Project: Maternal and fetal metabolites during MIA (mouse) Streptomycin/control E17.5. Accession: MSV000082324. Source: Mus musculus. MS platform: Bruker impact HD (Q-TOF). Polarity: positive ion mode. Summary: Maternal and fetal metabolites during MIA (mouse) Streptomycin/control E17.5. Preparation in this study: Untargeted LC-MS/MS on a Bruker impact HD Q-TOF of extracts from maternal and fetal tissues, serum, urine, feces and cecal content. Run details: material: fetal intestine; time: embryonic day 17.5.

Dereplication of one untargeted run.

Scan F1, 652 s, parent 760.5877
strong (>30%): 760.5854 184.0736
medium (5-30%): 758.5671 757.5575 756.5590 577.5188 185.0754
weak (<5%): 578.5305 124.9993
phosphatidylcholine; PC 34:1; C42H82NO8P; [M+H]+. Sum composition; the individual chains are not resolved.
Peaks:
- m/z 760.5854 C42H83NO8P+ (precursor)
- m/z 578.5305 C40H68NO+ (loss of C2H15O7P)
- m/z 577.5188 C37H69O4+ (loss of C5H14NO4P)
- m/z 184.0736 C5H15NO4P+

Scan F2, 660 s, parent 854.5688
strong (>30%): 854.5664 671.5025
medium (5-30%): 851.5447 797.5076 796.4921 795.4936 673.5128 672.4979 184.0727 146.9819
Ion C48H82NNaO8P+, likely [M+Na]+ of C48H82NO8P; structure open. Class: Glycerophospholipids.
Peaks:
- m/z 854.5664 C48H82NNaO8P+ (precursor)
- m/z 797.5076 C45H75NaO8P+ (loss of C3H7N)
- m/z 795.4936 C45H73NaO8P+ (loss of C3H9N)
- m/z 146.9819 C2H5NaO4P+

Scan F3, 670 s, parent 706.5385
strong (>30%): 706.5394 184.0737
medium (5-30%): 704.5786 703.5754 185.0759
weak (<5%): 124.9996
PC 30:0, C38H76NO8P, [M+H]+; phosphatidylcholine by its class-specific fragments. Only the total of carbons and double bonds is known.
Peaks:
- m/z 706.5394 C38H77NO8P+ (precursor)
- m/z 184.0737 C5H15NO4P+

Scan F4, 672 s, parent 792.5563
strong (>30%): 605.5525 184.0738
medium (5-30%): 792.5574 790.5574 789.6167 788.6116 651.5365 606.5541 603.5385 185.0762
Formula only (level 4): ion C45H79NO8P+; adduct uncertain.
Peaks:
- m/z 792.5574 C45H79NO8P+ (precursor)
- m/z 651.5365 C43H71O4+ (loss of C2H8NO4P)
- m/z 603.5385 C42H69NO+•
- m/z 184.0738 C5H15NO4P+

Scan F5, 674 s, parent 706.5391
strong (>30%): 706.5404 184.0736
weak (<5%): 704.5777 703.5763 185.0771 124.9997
PC 30:0, C38H76NO8P, [M+H]+; phosphatidylcholine by its class-specific fragments.
Peaks:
- m/z 706.5404 C38H77NO8P+ (precursor)
- m/z 184.0736 C5H15NO4P+

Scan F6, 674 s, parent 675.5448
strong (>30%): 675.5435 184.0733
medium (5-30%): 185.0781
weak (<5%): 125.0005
Lipid SM 32:1;O2 (C37H75N2O6P, [M+H]+); chains and positions are not fixed.
Peaks:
- m/z 675.5435 C37H76N2O6P+ (precursor)
- m/z 184.0733 C5H15NO4P+
- m/z 125.0005 C2H6O4P+

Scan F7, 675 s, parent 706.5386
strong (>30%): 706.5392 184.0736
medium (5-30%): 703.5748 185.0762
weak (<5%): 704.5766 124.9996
[M+H]+ of PC 30:0, C38H76NO8P (rule-based lipid annotation).
Peaks:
- m/z 706.5392 C38H77NO8P+ (precursor)
- m/z 184.0736 C5H15NO4P+

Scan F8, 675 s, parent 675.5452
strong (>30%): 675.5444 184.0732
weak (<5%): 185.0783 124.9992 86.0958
sphingomyelin; SM 32:1;O2; C37H75N2O6P; [M+H]+.
Peaks:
- m/z 675.5444 C37H76N2O6P+ (precursor)
- m/z 184.0732 C5H15NO4P+

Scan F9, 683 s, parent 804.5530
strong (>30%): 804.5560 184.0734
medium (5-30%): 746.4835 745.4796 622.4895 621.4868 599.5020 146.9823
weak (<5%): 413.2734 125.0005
Lipid PC 38:7 (C46H78NO8P, [M+H]+); chains and positions are not fixed.
Peaks:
- m/z 804.5560 C46H79NO8P+ (precursor)
- m/z 745.4796 C43H70O8P+ (loss of C3H9N)
- m/z 599.5020 C39H67O4+
- m/z 184.0734 C5H15NO4P+

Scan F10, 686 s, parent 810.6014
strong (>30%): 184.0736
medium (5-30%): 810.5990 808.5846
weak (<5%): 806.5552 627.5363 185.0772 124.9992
Level 3: PC 38:4 | C46H84NO8P | [M+H]+.
Peaks:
- m/z 810.5990 C46H85NO8P+ (precursor)
- m/z 184.0736 C5H15NO4P+

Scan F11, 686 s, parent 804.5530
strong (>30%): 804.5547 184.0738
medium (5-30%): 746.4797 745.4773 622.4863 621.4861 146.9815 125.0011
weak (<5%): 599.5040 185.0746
Lipid PC 38:7 (C46H78NO8P, [M+H]+); chains and positions are not fixed.
Peaks:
- m/z 804.5547 C46H79NO8P+ (precursor)
- m/z 745.4773 C43H70O8P+ (loss of C3H9N)
- m/z 599.5040 C39H67O4+
- m/z 184.0738 C5H15NO4P+

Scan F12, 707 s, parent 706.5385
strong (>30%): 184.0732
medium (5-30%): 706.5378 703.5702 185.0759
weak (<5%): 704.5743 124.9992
Fragments are those of a phosphatidylcholine. Mass fits PC 30:0, C38H76NO8P, as [M+H]+.
Peaks:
- m/z 706.5378 C38H77NO8P+ (precursor)
- m/z 184.0732 C5H15NO4P+
- m/z 124.9992 C2H6O4P+

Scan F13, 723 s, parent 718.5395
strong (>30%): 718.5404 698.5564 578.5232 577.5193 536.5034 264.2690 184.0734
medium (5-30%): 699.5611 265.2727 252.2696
The ion is C39H77NO8P+. Class: Glycerophospholipids.
Peaks:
- m/z 718.5404 C39H77NO8P+ (precursor)
- m/z 577.5193 C37H69O4+ (loss of C2H8NO4P)
- m/z 536.5034 C34H66NO3+ (loss of C5H11O5P)
- m/z 264.2690 C18H34N+
- m/z 184.0734 C5H15NO4P+

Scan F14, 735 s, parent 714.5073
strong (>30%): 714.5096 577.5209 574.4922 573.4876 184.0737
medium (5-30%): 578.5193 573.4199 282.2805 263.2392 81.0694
The ion is C39H73NO8P+. Class: Glycerophospholipids.
Peaks:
- m/z 714.5096 C39H73NO8P+ (precursor)
- m/z 577.5209 C37H69O4+ (loss of C2H4NO4P)
- m/z 573.4876 C37H65O4+ (loss of C2H8NO4P)
- m/z 184.0737 C5H15NO4P+
- m/z 81.0694 C6H9+

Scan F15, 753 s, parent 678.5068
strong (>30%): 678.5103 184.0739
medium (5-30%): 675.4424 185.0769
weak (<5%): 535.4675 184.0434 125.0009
[M+H]+ of PC 28:0, C36H72NO8P (rule-based lipid annotation). Only the total of carbons and double bonds is known.
Peaks:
- m/z 678.5103 C36H73NO8P+ (precursor)
- m/z 184.0739 C5H15NO4P+

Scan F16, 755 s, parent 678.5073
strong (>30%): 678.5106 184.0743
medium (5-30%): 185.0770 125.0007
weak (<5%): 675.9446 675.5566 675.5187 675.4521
Lipid: PC 28:0 (C36H72NO8P, [M+H]+).
Peaks:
- m/z 678.5106 C36H73NO8P+ (precursor)
- m/z 125.0007 C2H6O4P+

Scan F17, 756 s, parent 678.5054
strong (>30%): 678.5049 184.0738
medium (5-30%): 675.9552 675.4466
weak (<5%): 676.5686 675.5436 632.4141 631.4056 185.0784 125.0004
phosphatidylcholine; PC 28:0; C36H72NO8P; [M+H]+.
Peaks:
- m/z 678.5049 C36H73NO8P+ (precursor)
- m/z 184.0738 C5H15NO4P+

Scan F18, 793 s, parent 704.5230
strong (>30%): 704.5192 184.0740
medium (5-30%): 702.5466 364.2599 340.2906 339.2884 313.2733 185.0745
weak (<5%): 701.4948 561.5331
Lipid: PC 30:1 (C38H74NO8P, [M+H]+).
Peaks:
- m/z 704.5192 C38H75NO8P+ (precursor)
- m/z 364.2599 C18H39NO4P+
- m/z 339.2884 C21H39O3+
- m/z 313.2733 C19H37O3+
- m/z 184.0740 C5H15NO4P+

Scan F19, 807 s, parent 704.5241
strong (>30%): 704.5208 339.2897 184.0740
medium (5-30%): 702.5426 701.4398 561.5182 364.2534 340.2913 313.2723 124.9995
Level 3: PC 30:1 | C38H74NO8P | [M+H]+. Only the total of carbons and double bonds is known.
Peaks:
- m/z 704.5208 C38H75NO8P+ (precursor)
- m/z 339.2897 C21H39O3+
- m/z 313.2723 C19H37O3+
- m/z 184.0740 C5H15NO4P+
- m/z 124.9995 C2H6O4P+

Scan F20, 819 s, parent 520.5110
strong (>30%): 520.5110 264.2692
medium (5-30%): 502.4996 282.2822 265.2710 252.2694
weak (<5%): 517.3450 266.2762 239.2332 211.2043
Formula only (level 4): ion C34H66NO2+; adduct uncertain.
Peaks:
- m/z 520.5110 C34H66NO2+ (precursor)
- m/z 502.4996 C34H64NO+ (loss of H2O)
- m/z 264.2692 C18H34N+
- m/z 252.2694 C17H34N+

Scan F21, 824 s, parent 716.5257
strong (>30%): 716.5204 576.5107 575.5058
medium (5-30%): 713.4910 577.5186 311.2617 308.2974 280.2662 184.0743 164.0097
The ion is C39H75NO8P+. Class: Glycerophospholipids.
Peaks:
- m/z 716.5204 C39H75NO8P+ (precursor)
- m/z 577.5186 C37H69O4+ (loss of C2H6NO4P)
- m/z 164.0097 C4H7NO4P+

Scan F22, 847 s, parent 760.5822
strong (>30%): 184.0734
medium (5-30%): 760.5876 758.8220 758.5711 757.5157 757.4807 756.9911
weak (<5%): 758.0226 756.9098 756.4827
Lipid: PC 34:1 (C42H82NO8P, [M+H]+). Only the total of carbons and double bonds is known.
Peaks:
- m/z 760.5876 C42H83NO8P+ (precursor)
- m/z 184.0734 C5H15NO4P+

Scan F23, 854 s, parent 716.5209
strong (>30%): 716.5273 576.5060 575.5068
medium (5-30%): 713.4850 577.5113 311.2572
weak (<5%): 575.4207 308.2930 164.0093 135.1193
Lipid: PE 34:2 (C39H74NO8P, [M+H]+).
Peaks:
- m/z 716.5273 C39H75NO8P+ (precursor)
- m/z 311.2572 C19H35O3+

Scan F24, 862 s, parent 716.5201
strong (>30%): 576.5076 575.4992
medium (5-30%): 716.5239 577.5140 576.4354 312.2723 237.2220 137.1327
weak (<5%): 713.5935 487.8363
[M+H]+ of PE 34:2, C39H74NO8P (rule-based lipid annotation).
Peaks:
- m/z 716.5239 C39H75NO8P+ (precursor)
- m/z 237.2220 C16H29O+
- m/z 137.1327 C10H17+

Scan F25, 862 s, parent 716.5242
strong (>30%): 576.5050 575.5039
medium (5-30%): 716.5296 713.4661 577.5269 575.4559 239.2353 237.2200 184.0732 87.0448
The ion is C39H75NO8P+.
Peaks:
- m/z 716.5296 C39H75NO8P+ (precursor)
- m/z 575.5039 C37H67O4+ (loss of C2H8NO4P)
- m/z 575.4559 C35H61NO5+•
- m/z 184.0732 C5H15NO4P+
- m/z 87.0448 C4H7O2+

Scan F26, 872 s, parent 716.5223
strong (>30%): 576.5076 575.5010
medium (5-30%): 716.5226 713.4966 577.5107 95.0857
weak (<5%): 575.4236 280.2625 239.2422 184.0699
Level 3: PE 34:2 | C39H74NO8P | [M+H]+.
Peaks:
- m/z 716.5226 C39H75NO8P+ (precursor)
- m/z 575.5010 C37H67O4+ (loss of C2H8NO4P)
- m/z 95.0857 C7H11+

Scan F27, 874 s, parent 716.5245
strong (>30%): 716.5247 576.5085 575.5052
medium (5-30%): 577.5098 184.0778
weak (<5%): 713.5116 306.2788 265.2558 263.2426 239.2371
The ion is C39H75NO8P+.
Peaks:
- m/z 716.5247 C39H75NO8P+ (precursor)
- m/z 575.5052 C37H67O4+ (loss of C2H8NO4P)

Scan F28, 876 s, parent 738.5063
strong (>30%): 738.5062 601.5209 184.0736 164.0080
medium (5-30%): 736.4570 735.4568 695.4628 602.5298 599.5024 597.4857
The ion is C39H74NNaO8P+. Class: Glycerophospholipids.
Peaks:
- m/z 738.5062 C39H74NNaO8P+ (precursor)
- m/z 695.4628 C37H69NaO8P+ (loss of C2H5N)
- m/z 599.5024 C37H68NaO4+ (loss of C2H6NO4P)
- m/z 164.0080 C2H8NNaO4P+

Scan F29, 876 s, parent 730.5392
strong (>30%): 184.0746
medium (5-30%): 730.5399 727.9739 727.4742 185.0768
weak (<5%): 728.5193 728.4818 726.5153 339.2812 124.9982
phosphatidylcholine; PC 32:2; C40H76NO8P; [M+H]+. Sum composition; the individual chains are not resolved.

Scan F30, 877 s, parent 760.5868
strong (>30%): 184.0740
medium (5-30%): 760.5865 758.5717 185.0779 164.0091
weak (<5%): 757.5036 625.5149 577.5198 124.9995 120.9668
PC 34:1, C42H82NO8P, [M+H]+; phosphatidylcholine by its class-specific fragments. Sum composition; the individual chains are not resolved.
Peaks:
- m/z 760.5865 C42H83NO8P+ (precursor)
- m/z 184.0740 C5H15NO4P+

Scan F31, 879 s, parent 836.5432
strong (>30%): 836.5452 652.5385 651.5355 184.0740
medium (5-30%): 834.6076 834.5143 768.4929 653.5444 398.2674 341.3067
Ion C46H79NO10P+, likely [M+H]+ of C46H78NO10P; structure open. Class: Glycerophospholipids.
Peaks:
- m/z 836.5452 C46H79NO10P+ (precursor)
- m/z 651.5355 C43H71O4+ (loss of C3H8NO6P)
- m/z 341.3067 C24H39N+•
- m/z 184.0740 C5H15NO4P+
